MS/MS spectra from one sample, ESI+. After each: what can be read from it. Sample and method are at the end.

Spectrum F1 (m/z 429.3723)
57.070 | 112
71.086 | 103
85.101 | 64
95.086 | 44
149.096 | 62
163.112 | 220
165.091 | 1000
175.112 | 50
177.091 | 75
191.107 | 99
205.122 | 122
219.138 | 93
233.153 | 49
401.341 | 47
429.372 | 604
The ion is C29H49O2+. Eluted at 930 s.
Peak formulas, by exact mass: 57.070 = C4H9+; 71.086 = C5H11+; 85.101 = C6H13+; 95.086 = C7H11+; 149.096 = C10H13O+; 163.112 = C11H15O+; 165.091 = C10H13O2+; 175.112 = C12H15O+; 177.091 = C11H13O2+; 191.107 = C12H15O2+; 205.122 = C13H17O2+; 219.138 = C14H19O2+; 233.153 = C15H21O2+ (C14H28 lost); 401.341 = C27H45O2+ (C2H4 lost); 429.372 = C29H49O2+ (precursor)

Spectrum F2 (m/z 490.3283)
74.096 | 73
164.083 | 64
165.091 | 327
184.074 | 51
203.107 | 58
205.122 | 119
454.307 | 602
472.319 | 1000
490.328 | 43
C25H49NO6P+ fits the precursor and fragments; [M+H]+ of C25H48NO6P. Structure not assigned. Eluted at 927 s.
Peak formulas, by exact mass: 74.096 = C4H12N+; 165.091 = C10H13O2+; 184.074 = C5H15NO4P+; 203.107 = C13H15O2+; 205.122 = C13H17O2+; 454.307 = C25H45NO4P+ (2 H2O lost); 472.319 = C25H47NO5P+ (H2O lost); 490.328 = C25H49NO6P+ (precursor)

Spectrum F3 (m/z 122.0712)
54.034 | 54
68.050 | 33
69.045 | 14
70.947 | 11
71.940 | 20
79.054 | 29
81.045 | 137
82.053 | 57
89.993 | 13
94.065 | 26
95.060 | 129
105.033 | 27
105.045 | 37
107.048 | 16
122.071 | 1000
The ion is C6H8N3+. Eluted at 927 s.
Peak formulas, by exact mass: 54.034 = C3H4N+ (C3H4N2 lost); 68.050 = C4H6N+ (C2H2N2 lost); 69.045 = C3H5N2+ (C3H3N lost); 81.045 = C4H5N2+ (C2H3N lost); 95.060 = C5H7N2+ (HCN lost); 105.045 = C6H5N2+ (NH3 lost); 107.048 = C5H5N3+•; 122.071 = C6H8N3+ (precursor)

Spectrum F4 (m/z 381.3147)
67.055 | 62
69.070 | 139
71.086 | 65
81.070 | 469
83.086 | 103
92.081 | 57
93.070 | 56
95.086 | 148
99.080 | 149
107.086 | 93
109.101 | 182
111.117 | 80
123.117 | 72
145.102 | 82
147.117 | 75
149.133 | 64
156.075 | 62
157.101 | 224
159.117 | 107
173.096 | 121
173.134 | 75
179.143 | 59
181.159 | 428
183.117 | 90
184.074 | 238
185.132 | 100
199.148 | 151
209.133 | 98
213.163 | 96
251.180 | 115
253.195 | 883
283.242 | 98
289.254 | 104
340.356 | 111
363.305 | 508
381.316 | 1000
The ion is C27H41O+. Eluted at 934 s.
Peak formulas, by exact mass: 67.055 = C5H7+; 69.070 = C5H9+; 71.086 = C5H11+; 81.070 = C6H9+; 83.086 = C6H11+; 93.070 = C7H9+; 95.086 = C7H11+; 99.080 = C6H11O+; 107.086 = C8H11+; 109.101 = C8H13+; 111.117 = C8H15+; 123.117 = C9H15+; 145.102 = C11H13+; 147.117 = C11H15+; 149.133 = C11H17+; 157.101 = C12H13+; 159.117 = C12H15+; 173.096 = C12H13O+; 179.143 = C12H19O+; 181.159 = C12H21O+; 183.117 = C14H15+ (C13H26O lost); 185.132 = C14H17+ (C13H24O lost); 199.148 = C15H19+ (C12H22O lost); 209.133 = C16H17+ (C11H24O lost); 213.163 = C16H21+ (C11H20O lost); 251.180 = C19H23+ (C8H18O lost); 253.195 = C19H25+ (C8H16O lost); 283.242 = C21H31+ (C6H10O lost); 363.305 = C27H39+ (H2O lost); 381.316 = C27H41O+ (precursor)

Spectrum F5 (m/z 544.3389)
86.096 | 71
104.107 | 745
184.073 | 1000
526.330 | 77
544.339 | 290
Fragments are those of a lysophosphatidylcholine. Mass fits LPC 20:4, C28H50NO7P, as [M+H]+. Eluted at 932 s.
Peak formulas, by exact mass: 86.096 = C5H12N+; 104.107 = C5H14NO+; 184.073 = C5H15NO4P+; 526.330 = C28H49NO6P+ (H2O lost); 544.339 = C28H51NO7P+ (precursor)

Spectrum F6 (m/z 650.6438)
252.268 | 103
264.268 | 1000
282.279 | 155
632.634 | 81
Cer 18:1;O2/24:0, C42H83NO3, [M+H]+; ceramide by its class-specific fragments. Eluted at 928 s.
Peak formulas, by exact mass: 252.268 = C17H34N+; 264.268 = C18H34N+; 282.279 = C18H36NO+; 632.634 = C42H82NO2+ (H2O lost)

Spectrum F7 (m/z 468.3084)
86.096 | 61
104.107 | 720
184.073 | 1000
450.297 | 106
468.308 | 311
Level 3: LPC 14:0 | C22H46NO7P | [M+H]+. Eluted at 929 s.
Peak formulas, by exact mass: 86.096 = C5H12N+; 104.107 = C5H14NO+; 184.073 = C5H15NO4P+; 450.297 = C22H45NO6P+ (H2O lost); 468.308 = C22H47NO7P+ (precursor)

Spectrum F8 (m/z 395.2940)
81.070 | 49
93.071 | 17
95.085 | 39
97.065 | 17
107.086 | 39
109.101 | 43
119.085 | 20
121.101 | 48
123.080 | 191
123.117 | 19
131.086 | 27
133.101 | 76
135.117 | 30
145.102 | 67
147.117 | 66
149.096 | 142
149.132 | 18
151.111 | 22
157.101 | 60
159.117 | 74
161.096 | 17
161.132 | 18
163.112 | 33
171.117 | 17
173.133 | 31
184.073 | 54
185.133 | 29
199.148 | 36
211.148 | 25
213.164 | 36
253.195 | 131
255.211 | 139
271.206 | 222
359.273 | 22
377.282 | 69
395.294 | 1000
The ion is C27H39O2+. Eluted at 931 s.
Peak formulas, by exact mass: 81.070 = C6H9+; 93.071 = C7H9+; 95.085 = C7H11+; 97.065 = C6H9O+; 107.086 = C8H11+; 109.101 = C8H13+; 119.085 = C9H11+; 121.101 = C9H13+; 123.080 = C8H11O+; 123.117 = C9H15+; 131.086 = C10H11+; 133.101 = C10H13+; 135.117 = C10H15+; 145.102 = C11H13+; 147.117 = C11H15+; 149.096 = C10H13O+; 149.132 = C11H17+; 151.111 = C10H15O+; 157.101 = C12H13+; 159.117 = C12H15+; 161.096 = C11H13O+; 161.132 = C12H17+; 163.112 = C11H15O+; 171.117 = C13H15+; 173.133 = C13H17+; 185.133 = C14H17+; 199.148 = C15H19+ (C12H20O2 lost); 211.148 = C16H19+ (C11H20O2 lost); 213.164 = C16H21+ (C11H18O2 lost); 253.195 = C19H25+ (C8H14O2 lost); 255.211 = C19H27+ (C8H12O2 lost); 271.206 = C19H27O+ (C8H12O lost); 359.273 = C27H35+ (2 H2O lost); 377.282 = C27H37O+ (H2O lost); 395.294 = C27H39O2+ (precursor)

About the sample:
Species: Homo sapiens
Run details: material: meconium; method: LC-MS/MS positive, data-dependent MS2 setting IE1
Study: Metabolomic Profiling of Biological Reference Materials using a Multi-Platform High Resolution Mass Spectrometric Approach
